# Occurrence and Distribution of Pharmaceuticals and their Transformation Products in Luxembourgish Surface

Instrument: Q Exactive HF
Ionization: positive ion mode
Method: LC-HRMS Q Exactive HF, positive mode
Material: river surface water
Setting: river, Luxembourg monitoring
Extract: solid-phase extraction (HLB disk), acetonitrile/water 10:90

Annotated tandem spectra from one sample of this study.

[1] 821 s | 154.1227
55.0545 5 C4H7+ loss of C5H9NO
67.0544 11 C5H7+ loss of C4H9NO
69.0336 9 C4H5O+ loss of C5H11N
69.0700 12 C5H9+ loss of C4H7NO
70.0652 6 C4H8N+ loss of C5H8O
93.0700 12 C7H9+ loss of C2H7NO
95.0857 100 C7H11+ loss of C2H5NO
100.0758 6 C5H10NO+ loss of C4H6
109.1013 40 C8H13+ loss of CH3NO
112.0758 4 C6H10NO+ loss of C3H6
112.1122 13 C7H14N+ loss of C2H2O
119.0731 5
119.0857 13 C9H11+ loss of H2O + NH3
137.0963 52 C9H13O+ loss of NH3
154.1228 73 precursor
Result: The ion is C9H16NO+.

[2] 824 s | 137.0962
55.0181 2 C3H3O+ loss of C6H10
55.0545 2 C4H7+ loss of C5H6O
57.0338 1 C3H5O+ loss of C6H8
67.0544 17 C5H7+ loss of C4H6O
69.0336 9 C4H5O+ loss of C5H8
69.0700 1 C5H9+ loss of C4H4O
79.0543 4 C6H7+ loss of C3H6O
81.0336 1 C5H5O+ loss of C4H8
81.0700 8 C6H9+ loss of C3H4O
91.0544 9 C7H7+ loss of C2H6O
93.0701 11 C7H9+ loss of C2H4O
95.0493 8 C6H7O+ loss of C3H6
95.0857 17 C7H11+ loss of C2H2O
107.0856 2 C8H11+ loss of CH2O
109.0650 9 C7H9O+ loss of C2H4
109.1013 14 C8H13+ loss of CO
119.0857 9 C9H11+ loss of H2O
122.0727 3 C8H10O+•
127.0757 1
137.0963 100 precursor
Result: The ion is C9H13O+. Co-elutes with 1, which gives this ion as a fragment: possibly formed in the source.

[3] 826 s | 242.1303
168.0576 100 C9H11ClN+ loss of C4H10O
186.0683 20 C9H13ClNO+ from *NC(C)C(O)c1cccc(Cl)c1
242.1302 7 precursor
Result: C13H20ClNO, seen as [M+H]+; assigned to threo-Dihydrobupropion, CC(NC(C)(C)C)C(O)c1cccc(Cl)c1. Class: Benzene and substituted derivatives.
Candidates for C13H20ClNO [M+H]+, with the chance of each: 0.97 threo-Dihydrobupropion, CC(NC(C)(C)C)C(O)c1cccc(Cl)c1; 0.03 not listed

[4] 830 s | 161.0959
55.0181 1 C3H3O+ loss of C8H10
67.0544 1 C5H7+ loss of C6H6O
69.0336 1 C4H5O+ loss of C7H8
79.0543 1 C6H7+ loss of C5H6O
81.0699 1 C6H9+ loss of C5H4O
91.0544 5 C7H7+ loss of C4H6O
93.0700 1 C7H9+ loss of C4H4O
105.0701 10 C8H9+ loss of C3H4O
107.0492 1 C7H7O+ loss of C4H6
117.0700 1 C9H9+ loss of C2H4O
119.0494 1 C8H7O+ loss of C3H6
119.0857 8 C9H11+ loss of C2H2O
128.0622 1
131.0857 1 C10H11+ loss of CH2O
133.0649 6 C9H9O+ loss of C2H4
133.1013 16 C10H13+ loss of CO
143.0857 5 C11H11+ loss of H2O
146.0728 3 C10H10O+•
146.9745 1
161.0963 100 precursor
Result: The ion is C11H13O+.

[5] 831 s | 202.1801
57.0701 17 C4H9+ loss of C7H15NO2
71.0856 22 C5H11+ loss of C6H13NO2
72.0445 4 C3H6NO+ loss of C8H18O
90.0551 28 C3H8NO2+ loss of C8H16
142.1592 42 C9H20N+ loss of C2H4O2
156.0390 2
202.1803 100 precursor
Result: Likely formula C11H23NO2 ([M+H]+, ion C11H24NO2+). Class: Carboxylic acids and derivatives.

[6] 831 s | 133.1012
79.0544 6 C6H7+ loss of C4H6
91.0544 22 C7H7+ loss of C3H6
105.0701 85 C8H9+ loss of C2H4
123.0807 4
131.0856 8
133.1013 100 precursor
Result: The ion is C10H13+.

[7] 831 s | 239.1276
67.0543 19 C5H7+ loss of C8H12O4
81.0700 22 C6H9+ loss of C7H10O4
93.0702 21 C7H9+ loss of C6H10O4
95.0857 16 C7H11+ loss of C6H8O4
97.0287 15 C5H5O2+ loss of C8H14O2
97.0650 22 C6H9O+ loss of C7H10O3
105.0701 13 C8H9+ loss of C5H10O4
107.0493 35 C7H7O+ loss of C6H12O3
107.0858 16 C8H11+ loss of C5H8O4
109.0286 84 C6H5O2+ loss of C7H14O2
111.0441 13 C6H7O2+ loss of C7H12O2
111.0806 28 C7H11O+ loss of C6H8O3
119.0857 21 C9H11+ loss of C4H8O4
123.0804 18 C8H11O+ loss of C5H8O3
133.1013 56 C10H13+ loss of C3H6O4
137.0597 13 C8H9O2+ loss of C5H10O2
137.0961 13 C9H13O+ loss of C4H6O3
143.0858 23 C11H11+ loss of C2H8O4
145.0649 13 C10H9O+ loss of C3H10O3
151.1120 19 C10H15O+ loss of C3H4O3
161.0962 100 C11H13O+ loss of C2H6O3
165.0910 14 C10H13O2+ loss of C3H6O2
171.0806 37 C12H11O+ loss of CH8O3
175.1118 25 C12H15O+ loss of CH2O2 + H2O
179.0709 14 C10H11O3+ loss of C3H8O
179.1068 73 C11H15O2+ loss of C2H4O2
189.0912 98 C12H13O2+ loss of CH6O2
193.0865 20 C11H13O3+ loss of C2H6O
193.1227 36 C12H17O2+ loss of CH2O2
203.1066 14 C13H15O2+ loss of 2 H2O
207.1018 44 C12H15O3+ loss of CH4O
211.1123 14
221.0820 14
221.1176 35 C13H17O3+ loss of H2O
225.1124 47 C12H17O4+ loss of CH2
239.1273 70 precursor
Result: Likely formula C13H18O4 ([M+H]+, ion C13H19O4+).

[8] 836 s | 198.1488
67.0543 17 C5H7+ loss of C6H13NO2
69.0700 17 C5H9+ loss of C6H11NO2
71.0493 16 C4H7O+ loss of C7H13NO
81.0700 11 C6H9+ loss of C5H11NO2
83.0856 11 C6H11+ loss of C5H9NO2
85.0286 14 C4H5O2+ loss of C7H15N
85.0649 59 C5H9O+ loss of C6H11NO
91.0544 10 C7H7+ loss of C4H13NO2
93.0701 11 C7H9+ loss of C4H11NO2
95.0856 10 C7H11+ loss of C4H9NO2
97.0650 12 C6H9O+ loss of C5H11NO
107.0855 10 C8H11+ loss of C3H9NO2
109.1012 13 C8H13+ loss of C3H7NO2
119.0857 30 C9H11+ loss of C2H9NO2
121.1013 62 C9H13+ loss of C2H7NO2
123.0807 15 C8H11O+ loss of C3H9NO
124.0760 18 C7H10NO+ loss of C4H10O
135.1172 21 C10H15+ loss of CH5NO2
136.1205 10
137.0964 10 C9H13O+ loss of C2H7NO
138.0997 18
139.1119 43 C9H15O+ loss of C2H5NO
140.0730 60
145.1013 14 C11H13+ loss of 2 H2O + NH3
152.1072 60 C9H14NO+ loss of C2H6O
153.1275 10 C10H17O+ loss of CH3NO
163.1120 34 C11H15O+ loss of H2O + NH3
166.0502 13
166.0946 14
180.0639 15
180.1025 11
180.1105 47
180.1387 27 C11H18NO+ loss of H2O
181.1230 29 C11H17O2+ loss of NH3
184.1053 10
198.1494 100 precursor
Result: The ion is C11H20NO2+.
